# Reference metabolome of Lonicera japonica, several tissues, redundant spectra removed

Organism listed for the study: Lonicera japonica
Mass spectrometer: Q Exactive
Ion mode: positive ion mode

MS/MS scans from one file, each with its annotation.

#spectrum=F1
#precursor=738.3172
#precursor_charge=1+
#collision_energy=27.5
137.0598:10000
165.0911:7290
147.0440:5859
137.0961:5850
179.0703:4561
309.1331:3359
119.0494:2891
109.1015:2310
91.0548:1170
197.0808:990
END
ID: Likely formula C32H48O18 ([M+NH4]+, ion C32H52NO18+). Confidence 0.76.
Peak formulas, by exact mass: 309.1331 C16H21O6+; 197.0808 C10H13O4+; 179.0703 C10H11O3+; 165.0911 C10H13O2+; 147.0440 C9H7O2+; 137.0961 C9H13O+; 137.0598 C8H9O2+; 119.0494 C8H7O+; 109.1015 C8H13+; 91.0548 C7H7+

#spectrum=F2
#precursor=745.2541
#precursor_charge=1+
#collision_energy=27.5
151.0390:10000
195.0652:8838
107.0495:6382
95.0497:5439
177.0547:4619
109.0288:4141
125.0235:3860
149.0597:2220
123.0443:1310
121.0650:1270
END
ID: Composition C33H45O19+; not identified further. Confidence 0.94.
Peak formulas, by exact mass: 195.0652 C10H11O4+; 177.0547 C10H9O3+; 151.0390 C8H7O3+; 149.0597 C9H9O2+; 125.0235 C6H5O3+; 123.0443 C7H7O2+; 121.0650 C8H9O+; 109.0288 C6H5O2+; 107.0495 C7H7O+; 95.0497 C6H7O+

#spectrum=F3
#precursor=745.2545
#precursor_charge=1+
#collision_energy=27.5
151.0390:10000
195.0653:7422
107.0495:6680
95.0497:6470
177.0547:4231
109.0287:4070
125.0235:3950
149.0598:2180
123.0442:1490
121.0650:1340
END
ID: Composition C33H45O19+; not identified further. Confidence 0.94.
Peak formulas, by exact mass: 195.0653 C10H11O4+; 177.0547 C10H9O3+; 151.0390 C8H7O3+; 149.0598 C9H9O2+; 125.0235 C6H5O3+; 123.0442 C7H7O2+; 121.0650 C8H9O+; 109.0287 C6H5O2+; 107.0495 C7H7O+; 95.0497 C6H7O+

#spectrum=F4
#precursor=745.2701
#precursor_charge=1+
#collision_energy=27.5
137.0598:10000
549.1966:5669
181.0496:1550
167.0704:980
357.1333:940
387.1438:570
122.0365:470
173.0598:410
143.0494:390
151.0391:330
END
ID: Ion C37H45O16+; neutral C37H44O16, RDBE 16; structure open.
Peak formulas, by exact mass: 549.1966 C27H33O12+; 387.1438 C21H23O7+; 357.1333 C20H21O6+; 181.0496 C9H9O4+; 173.0598 C11H9O2+; 167.0704 C9H11O3+; 137.0598 C8H9O2+

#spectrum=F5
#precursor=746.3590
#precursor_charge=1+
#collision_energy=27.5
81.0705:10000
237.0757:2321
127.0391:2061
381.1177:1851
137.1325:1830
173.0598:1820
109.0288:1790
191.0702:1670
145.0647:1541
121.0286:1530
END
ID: Likely formula C35H52O16 ([M+NH4]+, ion C35H56NO16+). Confidence 0.99.
Peak formulas, by exact mass: 381.1177 C18H21O9+; 237.0757 C12H13O5+; 191.0702 C11H11O3+; 173.0598 C11H9O2+; 145.0647 C10H9O+; 137.1325 C10H17+; 127.0391 C6H7O3+; 121.0286 C7H5O2+; 109.0288 C6H5O2+; 81.0705 C6H9+

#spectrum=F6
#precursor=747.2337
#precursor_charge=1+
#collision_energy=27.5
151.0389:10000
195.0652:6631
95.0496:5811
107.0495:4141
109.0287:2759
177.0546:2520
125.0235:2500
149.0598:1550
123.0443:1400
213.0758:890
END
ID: Best ion formula, uncertain: C32H43O20+. Confidence 0.70.
Peak formulas, by exact mass: 213.0758 C10H13O5+; 195.0652 C10H11O4+; 177.0546 C10H9O3+; 151.0389 C8H7O3+; 149.0598 C9H9O2+; 125.0235 C6H5O3+; 123.0443 C7H7O2+; 109.0287 C6H5O2+; 107.0495 C7H7O+; 95.0496 C6H7O+

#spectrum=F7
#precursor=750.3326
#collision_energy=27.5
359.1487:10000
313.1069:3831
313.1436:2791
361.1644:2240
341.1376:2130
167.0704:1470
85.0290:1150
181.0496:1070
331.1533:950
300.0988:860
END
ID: Not annotated.

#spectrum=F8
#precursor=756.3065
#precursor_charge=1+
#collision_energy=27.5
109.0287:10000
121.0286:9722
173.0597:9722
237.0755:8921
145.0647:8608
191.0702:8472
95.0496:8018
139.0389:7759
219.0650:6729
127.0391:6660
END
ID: Likely formula C35H46O17 ([M+NH4]+, ion C35H50NO17+). Confidence 0.99.
Peak formulas, by exact mass: 237.0755 C12H13O5+; 219.0650 C12H11O4+; 191.0702 C11H11O3+; 173.0597 C11H9O2+; 145.0647 C10H9O+; 139.0389 C7H7O3+; 127.0391 C6H7O3+; 121.0286 C7H5O2+; 109.0287 C6H5O2+; 95.0496 C6H7O+

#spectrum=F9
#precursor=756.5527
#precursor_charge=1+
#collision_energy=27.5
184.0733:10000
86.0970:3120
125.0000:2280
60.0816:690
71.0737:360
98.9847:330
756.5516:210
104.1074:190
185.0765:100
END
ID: Level 3: PC 34:3 | C42H78NO8P | [M+H]+.
Peak formulas, by exact mass: 756.5516 C42H79NO8P+ (precursor); 184.0733 C5H15NO4P+; 125.0000 C2H6O4P+; 86.0970 C5H12N+; 60.0816 C3H10N+

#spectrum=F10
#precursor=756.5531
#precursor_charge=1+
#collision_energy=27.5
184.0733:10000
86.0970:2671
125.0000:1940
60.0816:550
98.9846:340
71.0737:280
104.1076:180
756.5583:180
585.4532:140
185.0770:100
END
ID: Lipid: PC 34:3 (C42H78NO8P, [M+H]+).
Peak formulas, by exact mass: 756.5583 C42H79NO8P+ (precursor); 184.0733 C5H15NO4P+; 125.0000 C2H6O4P+; 86.0970 C5H12N+; 60.0816 C3H10N+

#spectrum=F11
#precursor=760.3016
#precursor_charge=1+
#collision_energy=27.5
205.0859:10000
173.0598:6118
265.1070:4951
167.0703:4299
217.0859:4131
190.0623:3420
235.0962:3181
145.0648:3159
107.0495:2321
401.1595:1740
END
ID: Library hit: Eleutheroside E; C34H46O18; [M+NH4]+; COc1cc(C2OCC3C(c4cc(OC)c(OC5OC(CO)C(O)C(O)C5O)c(OC)c4)OCC23)cc(OC)c1OC1OC(CO)C(O)C(O)C1O. Stereochemistry is not determined.
Peak formulas, by exact mass: 401.1595 C22H25O7+; 265.1070 C14H17O5+; 235.0962 C13H15O4+; 217.0859 C13H13O3+; 205.0859 C12H13O3+; 190.0623 C11H10O3+•; 173.0598 C11H9O2+; 167.0703 C9H11O3+; 145.0648 C10H9O+; 107.0495 C7H7O+

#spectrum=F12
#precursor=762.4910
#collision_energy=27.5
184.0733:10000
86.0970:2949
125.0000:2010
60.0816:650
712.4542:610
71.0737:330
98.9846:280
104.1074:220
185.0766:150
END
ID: Unassigned.

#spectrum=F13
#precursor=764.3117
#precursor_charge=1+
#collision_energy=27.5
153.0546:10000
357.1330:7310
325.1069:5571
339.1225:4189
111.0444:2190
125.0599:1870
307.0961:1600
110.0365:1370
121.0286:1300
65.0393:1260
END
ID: Likely formula C37H46O16 ([M+NH4]+, ion C37H50NO16+). Confidence 0.95.
Peak formulas, by exact mass: 357.1330 C20H21O6+; 339.1225 C20H19O5+; 325.1069 C19H17O5+; 153.0546 C8H9O3+; 125.0599 C7H9O2+; 121.0286 C7H5O2+; 111.0444 C6H7O2+; 110.0365 C6H6O2+•; 65.0393 C5H5+

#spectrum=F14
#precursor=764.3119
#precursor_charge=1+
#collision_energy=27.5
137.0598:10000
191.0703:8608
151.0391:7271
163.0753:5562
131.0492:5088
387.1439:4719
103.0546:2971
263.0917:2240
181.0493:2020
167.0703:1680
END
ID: Likely formula C37H46O16 ([M+NH4]+, ion C37H50NO16+). Confidence 0.98.
Peak formulas, by exact mass: 387.1439 C21H23O7+; 263.0917 C14H15O5+; 191.0703 C11H11O3+; 181.0493 C9H9O4+; 167.0703 C9H11O3+; 163.0753 C10H11O2+; 151.0391 C8H7O3+; 137.0598 C8H9O2+; 131.0492 C9H7O+; 103.0546 C8H7+

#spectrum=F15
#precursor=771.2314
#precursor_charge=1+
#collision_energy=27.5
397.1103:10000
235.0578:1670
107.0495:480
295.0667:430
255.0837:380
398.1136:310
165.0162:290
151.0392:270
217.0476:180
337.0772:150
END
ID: Composition C32H44NaO20+; not identified further. Confidence 0.97.
Peak formulas, by exact mass: 397.1103 C16H22NaO10+; 295.0667 C10H15O10+; 235.0578 C10H12NaO5+; 107.0495 C7H7O+

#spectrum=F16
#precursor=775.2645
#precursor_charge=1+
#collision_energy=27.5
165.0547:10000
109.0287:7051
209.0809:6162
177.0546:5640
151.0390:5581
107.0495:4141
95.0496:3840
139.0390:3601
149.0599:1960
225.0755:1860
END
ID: Composition C34H47O20+; not identified further. Confidence 0.93.
Peak formulas, by exact mass: 225.0755 C11H13O5+; 209.0809 C11H13O4+; 177.0546 C10H9O3+; 165.0547 C9H9O3+; 151.0390 C8H7O3+; 149.0599 C9H9O2+; 139.0390 C7H7O3+; 109.0287 C6H5O2+; 107.0495 C7H7O+; 95.0496 C6H7O+

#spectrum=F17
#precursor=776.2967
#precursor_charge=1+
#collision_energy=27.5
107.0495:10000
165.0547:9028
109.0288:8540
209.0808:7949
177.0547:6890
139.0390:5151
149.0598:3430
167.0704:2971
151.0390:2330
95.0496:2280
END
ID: Likely formula C34H46O19 ([M+NH4]+, ion C34H50NO19+). Confidence 0.97.
Peak formulas, by exact mass: 209.0808 C11H13O4+; 177.0547 C10H9O3+; 167.0704 C9H11O3+; 165.0547 C9H9O3+; 151.0390 C8H7O3+; 149.0598 C9H9O2+; 139.0390 C7H7O3+; 109.0288 C6H5O2+; 107.0495 C7H7O+; 95.0496 C6H7O+

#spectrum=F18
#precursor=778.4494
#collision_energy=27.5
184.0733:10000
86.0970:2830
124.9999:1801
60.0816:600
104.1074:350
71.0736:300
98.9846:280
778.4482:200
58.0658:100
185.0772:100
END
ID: Not annotated.

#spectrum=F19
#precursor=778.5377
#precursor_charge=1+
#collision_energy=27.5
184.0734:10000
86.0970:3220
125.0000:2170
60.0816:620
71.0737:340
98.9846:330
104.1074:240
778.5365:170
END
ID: phosphatidylcholine; PC 36:6; C44H76NO8P; [M+H]+.
Peak formulas, by exact mass: 778.5365 C44H77NO8P+ (precursor); 184.0734 C5H15NO4P+; 125.0000 C2H6O4P+; 86.0970 C5H12N+; 60.0816 C3H10N+

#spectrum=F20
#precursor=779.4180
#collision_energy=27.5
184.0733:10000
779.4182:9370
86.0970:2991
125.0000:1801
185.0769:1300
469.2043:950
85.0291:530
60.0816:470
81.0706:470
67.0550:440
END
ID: No confident match or formula.

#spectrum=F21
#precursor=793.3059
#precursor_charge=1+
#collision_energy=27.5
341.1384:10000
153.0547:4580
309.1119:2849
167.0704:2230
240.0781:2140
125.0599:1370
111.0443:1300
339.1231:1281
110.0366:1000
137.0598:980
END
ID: Composition C42H49O15+; not identified further. Confidence 0.94.
Peak formulas, by exact mass: 341.1384 C20H21O5+; 339.1231 C20H19O5+; 309.1119 C19H17O4+; 240.0781 C15H12O3+•; 167.0704 C9H11O3+; 153.0547 C8H9O3+; 137.0598 C8H9O2+; 125.0599 C7H9O2+; 111.0443 C6H7O2+; 110.0366 C6H6O2+•

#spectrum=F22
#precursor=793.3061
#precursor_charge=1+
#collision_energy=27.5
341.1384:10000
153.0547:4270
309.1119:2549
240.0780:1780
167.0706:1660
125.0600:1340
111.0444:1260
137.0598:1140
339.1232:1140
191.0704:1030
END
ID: Composition C42H49O15+; not identified further. Confidence 0.94.
Peak formulas, by exact mass: 341.1384 C20H21O5+; 339.1232 C20H19O5+; 309.1119 C19H17O4+; 240.0780 C15H12O3+•; 191.0704 C11H11O3+; 167.0706 C9H11O3+; 153.0547 C8H9O3+; 137.0598 C8H9O2+; 125.0600 C7H9O2+; 111.0444 C6H7O2+

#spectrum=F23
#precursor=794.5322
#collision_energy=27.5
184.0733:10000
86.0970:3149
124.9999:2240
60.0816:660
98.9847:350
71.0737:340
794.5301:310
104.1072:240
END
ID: No confident match or formula.

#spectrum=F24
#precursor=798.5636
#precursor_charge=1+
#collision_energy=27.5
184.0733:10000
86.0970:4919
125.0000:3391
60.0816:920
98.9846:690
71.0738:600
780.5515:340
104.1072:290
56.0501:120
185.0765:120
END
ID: [M+H]+ of PC 36:4;O, C44H80NO9P. Confidence 0.93.
Peak formulas, by exact mass: 184.0733 C5H15NO4P+; 125.0000 C2H6O4P+; 98.9846 H4O4P+; 86.0970 C5H12N+; 60.0816 C3H10N+

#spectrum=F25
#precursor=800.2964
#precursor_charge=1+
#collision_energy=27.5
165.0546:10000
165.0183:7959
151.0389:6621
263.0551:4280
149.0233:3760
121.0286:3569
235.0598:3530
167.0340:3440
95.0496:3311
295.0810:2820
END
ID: Likely formula C36H46O19 ([M+NH4]+, ion C36H50NO19+). Confidence 0.95.
Peak formulas, by exact mass: 295.0810 C14H15O7+; 263.0551 C13H11O6+; 235.0598 C12H11O5+; 167.0340 C8H7O4+; 165.0546 C9H9O3+; 165.0183 C8H5O4+; 151.0389 C8H7O3+; 149.0233 C8H5O3+; 121.0286 C7H5O2+; 95.0496 C6H7O+

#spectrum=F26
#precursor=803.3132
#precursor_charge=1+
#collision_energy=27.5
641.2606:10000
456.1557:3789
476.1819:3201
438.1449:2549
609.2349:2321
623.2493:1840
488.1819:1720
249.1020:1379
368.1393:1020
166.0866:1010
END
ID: Likely formula C41H46N4O13 ([M+H]+, ion C41H47N4O13+). Confidence 0.99.
Peak formulas, by exact mass: 623.2493 C34H39O11+; 488.1819 C27H26N3O6+; 476.1819 C26H26N3O6+; 456.1557 C26H22N3O5+; 438.1449 C26H20N3O4+; 368.1393 C23H18N3O2+; 249.1020 C16H13N2O+; 166.0866 C9H12NO2+

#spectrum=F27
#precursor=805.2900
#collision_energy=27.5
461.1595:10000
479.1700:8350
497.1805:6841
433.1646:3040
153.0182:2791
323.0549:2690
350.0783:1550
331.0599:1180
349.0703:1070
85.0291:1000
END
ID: Unassigned.

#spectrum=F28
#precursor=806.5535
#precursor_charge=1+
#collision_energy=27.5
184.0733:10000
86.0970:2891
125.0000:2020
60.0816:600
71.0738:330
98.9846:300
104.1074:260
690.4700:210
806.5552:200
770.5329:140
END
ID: Composition C42H81NO11P+; not identified further. Likely class: Glycerophospholipids. Confidence 0.96.
Peak formulas, by exact mass: 806.5552 C42H81NO11P+ (precursor); 184.0733 C5H15NO4P+; 125.0000 C2H6O4P+; 86.0970 C5H12N+; 60.0816 C3H10N+

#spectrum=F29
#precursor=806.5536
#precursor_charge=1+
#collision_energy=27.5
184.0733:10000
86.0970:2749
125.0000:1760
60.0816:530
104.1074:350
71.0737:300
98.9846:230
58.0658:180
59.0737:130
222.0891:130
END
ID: Composition C42H81NO11P+; not identified further. Confidence 0.96.
Peak formulas, by exact mass: 184.0733 C5H15NO4P+; 125.0000 C2H6O4P+; 86.0970 C5H12N+; 60.0816 C3H10N+

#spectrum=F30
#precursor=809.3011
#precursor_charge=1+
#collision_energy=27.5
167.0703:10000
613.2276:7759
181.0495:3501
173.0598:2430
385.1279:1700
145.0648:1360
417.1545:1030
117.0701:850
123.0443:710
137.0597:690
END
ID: Likely formula C42H48O16 ([M+H]+, ion C42H49O16+). Confidence 0.93.
Peak formulas, by exact mass: 613.2276 C32H37O12+; 417.1545 C22H25O8+; 385.1279 C21H21O7+; 181.0495 C9H9O4+; 173.0598 C11H9O2+; 167.0703 C9H11O3+; 145.0648 C10H9O+; 137.0597 C8H9O2+; 123.0443 C7H7O2+; 117.0701 C9H9+

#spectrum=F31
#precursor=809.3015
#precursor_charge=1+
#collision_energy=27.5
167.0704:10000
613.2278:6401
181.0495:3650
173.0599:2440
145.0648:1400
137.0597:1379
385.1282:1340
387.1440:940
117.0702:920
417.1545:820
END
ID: Likely formula C42H48O16 ([M+H]+, ion C42H49O16+). Confidence 0.93.
Peak formulas, by exact mass: 613.2278 C32H37O12+; 417.1545 C22H25O8+; 387.1440 C21H23O7+; 385.1282 C21H21O7+; 181.0495 C9H9O4+; 173.0599 C11H9O2+; 167.0704 C9H11O3+; 145.0648 C10H9O+; 137.0597 C8H9O2+; 117.0702 C9H9+

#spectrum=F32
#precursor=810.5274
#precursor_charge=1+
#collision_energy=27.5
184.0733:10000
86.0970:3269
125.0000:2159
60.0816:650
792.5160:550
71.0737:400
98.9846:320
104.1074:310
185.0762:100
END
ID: Composition C44H77NO10P+; not identified further. Confidence 0.99.
Structure candidates, most likely first: CCCCCC=CCC1C=CC(=O)C1=CC1OC1CCCC(=O)OC(COC(=O)CCCCCCCCCCCCCCC)COP(=O)(O)OCC[N+](C)(C)C as [M]+: 0.09; CCC=CCC=CC=CC(O)CCCCCCCC(=O)OCC(COP(=O)(O)OCC[N+](C)(C)C)OC(=O)CCCCCCCCc1oc(CCC)c(C)c1C as [M+H]+: 0.05; CCC=CCC=CC=CC(O)CCCCCCCC(=O)OC(COC(=O)CCCCCCCCc1oc(CCC)c(C)c1C)COP(=O)(O)OCC[N+](C)(C)C as [M+H]+: 0.04; CCC=CCC(O)C=CC=CCCCCCCCC(=O)OCC(COP(=O)(O)OCC[N+](C)(C)C)OC(=O)CCCCCCCCc1oc(CCC)c(C)c1C as [M+H]+: 0.03; other: 0.79
Peak formulas, by exact mass: 184.0733 C5H15NO4P+; 125.0000 C2H6O4P+; 86.0970 C5H12N+; 60.0816 C3H10N+

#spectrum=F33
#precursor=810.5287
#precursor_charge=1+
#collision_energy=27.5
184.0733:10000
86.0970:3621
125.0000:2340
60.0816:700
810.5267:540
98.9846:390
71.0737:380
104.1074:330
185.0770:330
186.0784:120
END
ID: Composition C44H77NO10P+; not identified further. Confidence 0.99.
Structure candidates, most likely first: CCCCCC=CCC1C=CC(=O)C1=CC1OC1CCCC(=O)OC(COC(=O)CCCCCCCCCCCCCCC)COP(=O)(O)OCC[N+](C)(C)C as [M]+: 0.09; CCC=CCC=CC=CC(O)CCCCCCCC(=O)OCC(COP(=O)(O)OCC[N+](C)(C)C)OC(=O)CCCCCCCCc1oc(CCC)c(C)c1C as [M+H]+: 0.05; CCC=CCC=CC=CC(O)CCCCCCCC(=O)OC(COC(=O)CCCCCCCCc1oc(CCC)c(C)c1C)COP(=O)(O)OCC[N+](C)(C)C as [M+H]+: 0.04; CCC=CCC(O)C=CC=CCCCCCCCC(=O)OCC(COP(=O)(O)OCC[N+](C)(C)C)OC(=O)CCCCCCCCc1oc(CCC)c(C)c1C as [M+H]+: 0.03; other: 0.79
Peak formulas, by exact mass: 810.5267 C44H77NO10P+ (precursor); 184.0733 C5H15NO4P+; 125.0000 C2H6O4P+; 86.0970 C5H12N+; 60.0816 C3H10N+

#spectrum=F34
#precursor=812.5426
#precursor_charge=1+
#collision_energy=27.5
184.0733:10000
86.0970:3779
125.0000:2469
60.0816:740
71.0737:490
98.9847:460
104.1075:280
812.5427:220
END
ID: Composition C44H79NO10P+; not identified further. Confidence 0.97.
Peak formulas, by exact mass: 812.5427 C44H79NO10P+ (precursor); 184.0733 C5H15NO4P+; 125.0000 C2H6O4P+; 98.9847 H4O4P+; 86.0970 C5H12N+; 60.0816 C3H10N+

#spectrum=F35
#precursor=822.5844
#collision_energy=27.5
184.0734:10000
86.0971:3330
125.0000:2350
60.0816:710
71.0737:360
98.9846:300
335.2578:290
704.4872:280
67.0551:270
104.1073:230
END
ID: Unknown.

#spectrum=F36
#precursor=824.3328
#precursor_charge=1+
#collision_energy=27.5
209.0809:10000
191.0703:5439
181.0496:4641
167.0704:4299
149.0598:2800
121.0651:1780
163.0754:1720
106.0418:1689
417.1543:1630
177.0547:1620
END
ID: Likely formula C39H50O18 ([M+NH4]+, ion C39H54NO18+). Confidence 0.99.
Peak formulas, by exact mass: 417.1543 C22H25O8+; 209.0809 C11H13O4+; 191.0703 C11H11O3+; 181.0496 C9H9O4+; 177.0547 C10H9O3+; 167.0704 C9H11O3+; 163.0754 C10H11O2+; 149.0598 C9H9O2+; 121.0651 C8H9O+; 106.0418 C7H6O+•

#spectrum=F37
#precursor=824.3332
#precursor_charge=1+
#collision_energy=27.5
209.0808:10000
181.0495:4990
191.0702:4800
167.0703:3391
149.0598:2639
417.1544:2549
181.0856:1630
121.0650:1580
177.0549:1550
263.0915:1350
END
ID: Likely formula C39H50O18 ([M+NH4]+, ion C39H54NO18+). Confidence 0.99.
Peak formulas, by exact mass: 417.1544 C22H25O8+; 263.0915 C14H15O5+; 209.0808 C11H13O4+; 191.0702 C11H11O3+; 181.0856 C10H13O3+; 181.0495 C9H9O4+; 177.0549 C10H9O3+; 167.0703 C9H11O3+; 149.0598 C9H9O2+; 121.0650 C8H9O+

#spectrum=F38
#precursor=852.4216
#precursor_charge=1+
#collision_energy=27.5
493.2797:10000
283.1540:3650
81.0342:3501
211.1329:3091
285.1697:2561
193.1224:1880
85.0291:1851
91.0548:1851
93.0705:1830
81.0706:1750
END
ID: Likely formula C39H62O19 ([M+NH4]+, ion C39H66NO19+). Confidence 0.94.
Peak formulas, by exact mass: 493.2797 C27H41O8+; 285.1697 C15H25O5+; 283.1540 C15H23O5+; 211.1329 C12H19O3+; 193.1224 C12H17O2+; 93.0705 C7H9+; 91.0548 C7H7+; 85.0291 C4H5O2+; 81.0706 C6H9+; 81.0342 C5H5O+
